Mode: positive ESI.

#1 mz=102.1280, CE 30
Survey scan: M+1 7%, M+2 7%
58.0655	5% <C3H8N+ (C3H8 lost)>
60.0811	43% <C3H10N+ (C3H6 lost)>
72.0809	2%
74.0604	2%
74.0966	10% <C4H12N+ (C2H4 lost)>
86.1066	1%
102.1280	100% <C6H16N+ precursor>
Call: Ion formula C6H16N+; adduct and structure open. Likely class: Organonitrogen compounds. Confidence 1.00. Retention time: 5.4 min.

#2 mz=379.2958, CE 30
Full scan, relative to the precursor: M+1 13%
55.0546	2% <C4H7+>
67.0545	5% <C5H7+>
69.0701	2% <C5H9+>
70.0653	2% <C4H8N+>
72.0810	37% <C4H10N+>
81.0699	3% <C6H9+>
89.1074	6% <C4H13N2+>
93.0698	1% <C7H9+>
95.0856	5% <C7H11+>
98.0596	1%
109.1014	4% <C8H13+>
113.0600	1%
115.0870	1%
133.1016	1%
147.1167	1%
152.1072	1%
153.1033	1%
163.0391	5% <C9H7O3+>
200.1773	2%
203.1801	1%
227.1797	3%
245.1908	4% <C17H25O+ (C5H14N2O2 lost)>
255.1752	1%
263.2020	2% <C17H27O2+ (C5H12N2O lost)>
344.2595	12% <C22H34NO2+ (H2O + NH3 lost)>
361.2856	21% <C22H37N2O2+ (H2O lost)>
362.2703	13% <C22H36NO3+ (NH3 lost)>
379.2963	100% <C22H39N2O3+ precursor>
Call: Ion C22H39N2O3+, likely [M+H]+ of C22H38N2O3; structure open. Confidence 0.82. Retention time: 5.4 min.

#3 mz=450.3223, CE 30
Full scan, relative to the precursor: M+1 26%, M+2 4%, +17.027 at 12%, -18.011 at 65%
76.0395	17% <C2H6NO2+>
81.0701	3% <C6H9+>
95.0857	4% <C7H11+>
107.0859	4% <C8H11+>
109.1015	3% <C8H13+>
121.1012	3% <C9H13+>
133.1016	4% <C10H13+>
135.1172	5% <C10H15+>
147.1177	4% <C11H15+>
149.1327	5% <C11H17+>
158.0815	8% <C7H12NO3+>
159.1168	2% <C12H15+>
161.1328	6% <C12H17+>
175.1485	6% <C13H19+>
177.1280	3% <C12H17O+>
185.1329	3% <C14H17+>
189.1634	4% <C14H21+>
201.1644	8% <C15H21+>
211.1483	5% <C16H19+>
215.1799	9% <C16H23+>
225.1644	3%
229.1596	4% <C16H21O+>
229.1956	3% <C17H25+>
252.1596	3% <C14H22NO3+ (C12H22O2 lost)>
321.2583	17% <C24H33+ (C2H11NO5 lost)>
339.2690	24% <C24H35O+ (C2H9NO4 lost)>
414.3012	100% <C26H40NO3+ (2 H2O lost)>
432.3139	4%
Call: C26H43NO5, seen as [M+H]+. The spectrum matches Glycoursodeoxycholic acid, CC(CCC(=O)NCC(=O)O)C1CCC2C3C(O)CC4CC(O)CCC4(C)C3CCC12C (MSI level 2). Alternative with the same formula: glycodeoxycholic acid (CC(CCC(=O)NCC(=O)O)C1CCC2C3CCC4CC(O)CCC4(C)C3CC(O)C12C). Class: Lipids and lipid-like molecules / Steroids and steroid derivatives. Retention time: 5.4 min.

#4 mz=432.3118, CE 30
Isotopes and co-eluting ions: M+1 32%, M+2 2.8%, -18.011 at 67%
76.0395	23% <C2H6NO2+>
81.0701	5% <C6H9+>
95.0858	5% <C7H11+>
107.0858	5% <C8H11+>
109.1015	4%
119.0860	4% <C9H11+>
121.1015	5% <C9H13+>
133.1015	4%
135.1173	7% <C10H15+>
147.1171	6% <C11H15+>
149.1332	6% <C11H17+>
158.0816	14% <C7H12NO3+>
159.1173	5% <C12H15+>
161.1327	11% <C12H17+>
175.1488	8% <C13H19+>
177.1280	5% <C12H17O+>
189.1643	6% <C14H21+>
201.1643	11% <C15H21+>
211.1488	4% <C16H19+>
215.1800	10% <C16H23+>
229.1959	4% <C17H25+>
238.1444	5% <C13H20NO3+ (C13H22O lost)>
243.2111	4%
252.1597	4%
321.2584	21% <C24H33+ (C2H9NO4 lost)>
339.2691	34% <C24H35O+ (C2H7NO3 lost)>
414.3011	100% <C26H40NO3+ (H2O lost)>
432.3115	6% <C26H42NO4+ precursor>
Call: Ion formula C26H42NO4+; adduct and structure open. Likely class: Steroids and steroid derivatives. Confidence 1.00. Retention time: 5.4 min.

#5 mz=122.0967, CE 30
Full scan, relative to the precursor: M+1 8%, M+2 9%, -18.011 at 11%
79.0545	1% <C6H7+ (C2H5N lost)>
81.0701	1% <C6H9+ (C2H3N lost)>
107.0734	1% <C7H9N+•>
122.0967	100% <C8H12N+ precursor>
Call: Ion formula C8H12N+; adduct and structure open. Confidence 1.00. Retention time: 5.4 min.

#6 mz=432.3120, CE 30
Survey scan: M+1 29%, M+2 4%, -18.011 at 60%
76.0395	25% <C2H6NO2+>
81.0701	5% <C6H9+>
95.0857	5% <C7H11+>
107.0859	6% <C8H11+>
119.0860	4% <C9H11+>
121.1014	7% <C9H13+>
133.1013	5% <C10H13+>
135.1172	8% <C10H15+>
147.1172	8% <C11H15+>
149.1329	7% <C11H17+>
158.0816	14% <C7H12NO3+>
159.1169	4% <C12H15+>
161.1328	8% <C12H17+>
175.1487	10% <C13H19+>
177.1277	5% <C12H17O+>
187.1492	5% <C14H19+>
189.1645	7% <C14H21+>
201.1643	13% <C15H21+>
211.1484	6% <C16H19+>
215.1801	12% <C16H23+>
229.1593	5% <C16H21O+>
229.1953	5% <C17H25+>
238.1446	5% <C13H20NO3+ (C13H22O lost)>
243.2106	4% <C18H27+ (C8H15NO4 lost)>
321.2585	23% <C24H33+ (C2H9NO4 lost)>
339.2692	35% <C24H35O+ (C2H7NO3 lost)>
414.3012	100% <C26H40NO3+ (H2O lost)>
432.3096	5% <C26H42NO4+ precursor>
Call: Ion formula C26H42NO4+; adduct and structure open. Likely class: Steroids and steroid derivatives. Confidence 1.00. Retention time: 5.4 min.

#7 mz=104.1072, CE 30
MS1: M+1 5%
58.0655	2% <C3H8N+ dimethyliminium>
60.0811	26% <C3H10N+ protonated trimethylamine>
104.1072	100% <C5H14NO+ precursor>
Call: [M]+ of C5H14NO: Choline, C[N+](C)(C)CCO. Confidence 0.93. Retention time: 5.4 min.
Ranked candidates for C5H14NO [M]+: Choline, C[N+](C)(C)CCO: 93% | none of these: 7%

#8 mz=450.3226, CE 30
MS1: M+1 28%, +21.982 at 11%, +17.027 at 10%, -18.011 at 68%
76.0395	18% <C2H6NO2+>
81.0699	3% <C6H9+>
95.0857	4% <C7H11+>
107.0858	4% <C8H11+>
109.1012	4% <C8H13+>
121.1012	4% <C9H13+>
133.1017	4% <C10H13+>
135.1175	6% <C10H15+>
147.1173	5% <C11H15+>
149.1330	5% <C11H17+>
158.0816	10% <C7H12NO3+>
161.1329	6% <C12H17+>
175.1483	6% <C13H19+>
177.1279	3% <C12H17O+>
189.1642	4% <C14H21+>
201.1645	8% <C15H21+>
203.1436	3%
211.1488	5% <C16H19+>
213.1647	4% <C16H21+>
215.1801	11% <C16H23+>
229.1591	5% <C16H21O+>
229.1955	3% <C17H25+>
243.1750	3%
243.2119	3% <C18H27+>
321.2581	17% <C24H33+ (C2H11NO5 lost)>
339.2692	26% <C24H35O+ (C2H9NO4 lost)>
414.3012	100% <C26H40NO3+ (2 H2O lost)>
432.3124	5% <C26H42NO4+ (H2O lost)>
Call: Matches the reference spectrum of Glycoursodeoxycholic acid. Formula C26H43NO5, ion [M+H]+, structure CC(CCC(=O)NCC(=O)O)C1CCC2C3C(O)CC4CC(O)CCC4(C)C3CCC12C. Alternative with the same formula: glycodeoxycholic acid (CC(CCC(=O)NCC(=O)O)C1CCC2C3CCC4CC(O)CCC4(C)C3CC(O)C12C). Class: Steroids and steroid derivatives. Retention time: 5.5 min.

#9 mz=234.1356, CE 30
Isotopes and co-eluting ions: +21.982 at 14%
60.0448	1%
92.8717	1%
134.1108	1%
147.1218	1%
150.0777	1%
162.0778	37% <C7H8N5+ (C4H8O lost)>
216.1253	2% <C11H14N5+ (H2O lost)>
234.1357	100% <C11H16N5O+ precursor>
Call: Ion formula C11H16N5O+; adduct and structure open. Confidence 0.98. Retention time: 5.4 min.

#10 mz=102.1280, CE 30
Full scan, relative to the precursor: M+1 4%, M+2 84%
57.0704	1%
58.0654	5% <C3H8N+ (C3H8 lost)>
60.0811	41% <C3H10N+ (C3H6 lost)>
74.0966	10% <C4H12N+ (C2H4 lost)>
102.1280	100% <C6H16N+ precursor>
Call: Ion formula C6H16N+; adduct and structure open. Likely class: Organonitrogen compounds. Confidence 1.00. Retention time: 5.4 min.

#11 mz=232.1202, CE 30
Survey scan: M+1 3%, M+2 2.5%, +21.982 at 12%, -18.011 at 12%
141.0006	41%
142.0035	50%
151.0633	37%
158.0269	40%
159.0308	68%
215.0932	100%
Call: No annotation. Retention time: 5.5 min.

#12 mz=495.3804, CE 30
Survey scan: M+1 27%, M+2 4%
76.0395	7% <C2H6NO2+>
158.0820	4% <C7H12NO3+>
161.1327	2%
201.1641	2%
215.1811	4%
321.2577	9%
339.2686	17%
414.3013	100% <C26H40NO3+ (C2H11NO2 lost)>
432.3109	20% <C26H42NO4+ (C2H9NO lost)>
450.3209	4%
495.3793	7% <C28H51N2O5+ precursor>
Call: Ion C28H51N2O5+, likely [M+NH4]+ of C28H47NO5; structure open. Likely class: Steroids and steroid derivatives. Confidence 0.74. Retention time: 5.4 min.
Ranked candidates for C28H47NO5 [M+NH4]+: CCOC(=O)CNC(=O)CCC(C)C1CCC2C3CCC4CC(O)CCC4(C)C3CC(O)C12C: 6% | CCOC(=O)CNC(=O)CCC(C)C1CCC2C3C(O)CC4CC(O)CCC4(C)C3CCC12C: 6% | CCOC1CCC2(C)C(C1)CC(O)C1C2CCC2(C)C(C(C)CCC(=O)NCC(=O)O)CCC12 (in silico): 3% | none of these: 85%

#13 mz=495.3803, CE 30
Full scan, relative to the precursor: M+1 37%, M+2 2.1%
76.0394	7% <C2H6NO2+>
158.0817	4% <C7H12NO3+>
215.1799	5% <C16H23+>
304.1886	2%
321.2596	9%
339.2690	16%
414.2370	2%
414.3013	100% <C26H40NO3+ (C2H11NO2 lost)>
432.3116	17% <C26H42NO4+ (C2H9NO lost)>
450.3228	4%
495.3730	8%
Call: Ion C28H51N2O5+, likely [M+NH4]+ of C28H47NO5; structure open. Confidence 0.74. Retention time: 5.4 min.
Ranked candidates for C28H47NO5 [M+NH4]+: CCOC(=O)CNC(=O)CCC(C)C1CCC2C3CCC4CC(O)CCC4(C)C3CC(O)C12C: 6% | CCOC(=O)CNC(=O)CCC(C)C1CCC2C3C(O)CC4CC(O)CCC4(C)C3CCC12C: 6% | CCOC1CCC2(C)C(C1)CC(O)C1C2CCC2(C)C(C(C)CCC(=O)NCC(=O)O)CCC12 (in silico): 3% | none of these: 85%

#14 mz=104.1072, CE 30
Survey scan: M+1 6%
58.0656	2% <C3H8N+ dimethyliminium>
60.0811	26% <C3H10N+ protonated trimethylamine>
62.9294	3%
104.1072	100% <C5H14NO+ precursor>
Call: [M]+ of C5H14NO: Choline, C[N+](C)(C)CCO. Confidence 0.92. Retention time: 5.5 min.
Ranked candidates for C5H14NO [M]+: Choline, C[N+](C)(C)CCO: 92% | none of these: 8%

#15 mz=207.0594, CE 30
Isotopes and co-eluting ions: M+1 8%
57.9115	1%
89.0596	1%
131.0605	1% <C8H7N2+ (C2H4OS lost)>
132.0685	21% <C8H8N2+•>
163.0386	3%
164.0395	1%
165.0486	18% <C8H9N2S+ (C2H2O lost)>
165.1132	3%
166.0317	1% <C8H8NOS+ (C2H3N lost)>
174.0792	17% <C10H10N2O+•>
200.1241	1%
207.0594	100% <C10H11N2OS+ precursor>
Call: Ion C10H11N2OS+, likely [M+H]+ of C10H10N2OS; structure open. Likely class: Indoles and derivatives. Confidence 0.98. Retention time: 5.4 min.

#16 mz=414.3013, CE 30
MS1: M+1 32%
76.0395	33% <C2H6NO2+>
81.0700	7% <C6H9+>
95.0858	7% <C7H11+>
107.0858	8% <C8H11+>
109.1015	5% <C8H13+>
119.0859	5% <C9H11+>
121.1014	7% <C9H13+>
133.1015	7% <C10H13+>
135.1170	8% <C10H15+>
147.1171	9% <C11H15+>
149.1330	9% <C11H17+>
158.0817	15% <C7H12NO3+>
159.1172	5% <C12H15+>
161.1329	10% <C12H17+>
175.1486	10% <C13H19+>
177.1281	7% <C12H17O+>
187.1485	5% <C14H19+>
189.1641	6% <C14H21+>
201.1643	18% <C15H21+>
211.1488	7% <C16H19+>
213.1646	5% <C16H21+>
215.1800	17% <C16H23+ (C10H17NO3 lost)>
229.1592	6% <C16H21O+ (C10H19NO2 lost)>
229.1962	5% <C17H25+ (C9H15NO3 lost)>
252.1596	5% <C14H22NO3+ (C12H18 lost)>
321.2585	22% <C24H33+ (C2H7NO3 lost)>
339.2692	39% <C24H35O+ (C2H5NO2 lost)>
414.3011	100% <C26H40NO3+ precursor>
Call: Ion formula C26H40NO3+; adduct and structure open. Likely class: Steroids and steroid derivatives. Possibly formed in the source. Confidence 1.00. Retention time: 5.4 min.

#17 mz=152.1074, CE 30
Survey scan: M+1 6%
55.0547	8% <C4H7+ (C5H7NO lost)>
73.0649	9% <C4H9O+ (C5H5N lost)>
80.0496	33% <C5H6N+ (C4H8O lost)>
108.0807	1% <C7H10N+ (C2H4O lost)>
134.0970	1% <C9H12N+ (H2O lost)>
152.1074	100% <C9H14NO+ precursor>
Call: Ion formula C9H14NO+; adduct and structure open. Likely class: Pyridines and derivatives. Confidence 1.00. Retention time: 5.4 min.

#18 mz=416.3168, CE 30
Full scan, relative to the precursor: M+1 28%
76.0395	100% <C2H6NO2+>
81.0701	11% <C6H9+>
85.0650	19% <C5H9O+>
93.0700	4%
95.0856	8% <C7H11+>
107.0861	8% <C8H11+>
109.1014	7% <C8H13+>
119.0859	4% <C9H11+>
121.1016	6% <C9H13+>
133.1016	4%
135.1174	11% <C10H15+>
147.1174	6% <C11H15+>
149.1327	7% <C11H17+>
159.1178	5% <C12H15+>
161.1331	7% <C12H17+>
163.1487	4%
175.1485	5% <C13H19+>
187.1483	8% <C14H19+>
189.1644	6% <C14H21+>
201.1648	6% <C15H21+>
213.1644	11% <C16H21+>
215.1805	9% <C16H23+>
227.1799	7% <C17H23+ (C9H19NO3 lost)>
229.1962	6% <C17H25+ (C9H17NO3 lost)>
241.1955	5% <C18H25+ (C8H17NO3 lost)>
323.2743	45% <C24H35+ (C2H7NO3 lost)>
341.2847	31% <C24H37O+ (C2H5NO2 lost)>
416.3165	59% <C26H42NO3+ precursor>
Call: Ion formula C26H42NO3+; adduct and structure open. Likely class: Steroids and steroid derivatives. Confidence 1.00. Retention time: 5.4 min.

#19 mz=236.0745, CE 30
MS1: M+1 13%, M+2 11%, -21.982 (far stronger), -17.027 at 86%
59.0299	6%
120.0810	58%
141.0011	23% <C6H5O2S+ (C6H9N lost)>
190.0863	9% <C11H12NO2+ (CH2S lost)>
213.0841	7%
218.0818	8%
218.1188	13%
219.0481	100% <C12H11O2S+ (NH3 lost)>
Call: Ion formula C12H14NO2S+; adduct and structure open. Confidence 0.98. Retention time: 5.5 min.

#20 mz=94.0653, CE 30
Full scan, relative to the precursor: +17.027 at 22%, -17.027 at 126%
53.0390	1% <C4H5+ (C2H3N lost)>
67.0546	1% <C5H7+ (HCN lost)>
79.0418	1% <C5H5N+•>
94.0654	100% <C6H8N+ precursor>
Call: Ion formula C6H8N+; adduct and structure open. Likely class: Pyridines and derivatives. Confidence 1.00. Retention time: 5.4 min.

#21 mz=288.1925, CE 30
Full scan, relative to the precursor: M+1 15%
86.0965	77% <C5H12N+>
189.7876	47%
197.1285	52% <C10H17N2O2+ (C3H9NO2 lost)>
229.2099	42%
229.2410	45%
243.1347	100% <C11H19N2O4+ (C2H7N lost)>
Call: Ion formula C13H26N3O4+; adduct and structure open. Confidence 0.99. Retention time: 5.4 min.

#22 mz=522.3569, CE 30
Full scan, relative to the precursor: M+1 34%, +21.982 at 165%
86.0966	8% <C5H12N+>
125.0002	3%
184.0738	100% <C5H15NO4P+>
522.3568	4% <C26H53NO7P+ precursor>
Call: Ion formula C26H53NO7P+; adduct and structure open. Likely class: Glycerophospholipids. Confidence 1.00. Retention time: 5.5 min.

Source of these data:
Species: Homo sapiens
Instrument: Thermo Q Exactive Plus Orbitrap
Study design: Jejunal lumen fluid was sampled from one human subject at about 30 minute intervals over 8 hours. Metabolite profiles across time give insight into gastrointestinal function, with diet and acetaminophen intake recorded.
Sample: time: time point 14; method: HILIC, positive mode; material: jejunum lumen supernatant; factor: Time point 14
Title: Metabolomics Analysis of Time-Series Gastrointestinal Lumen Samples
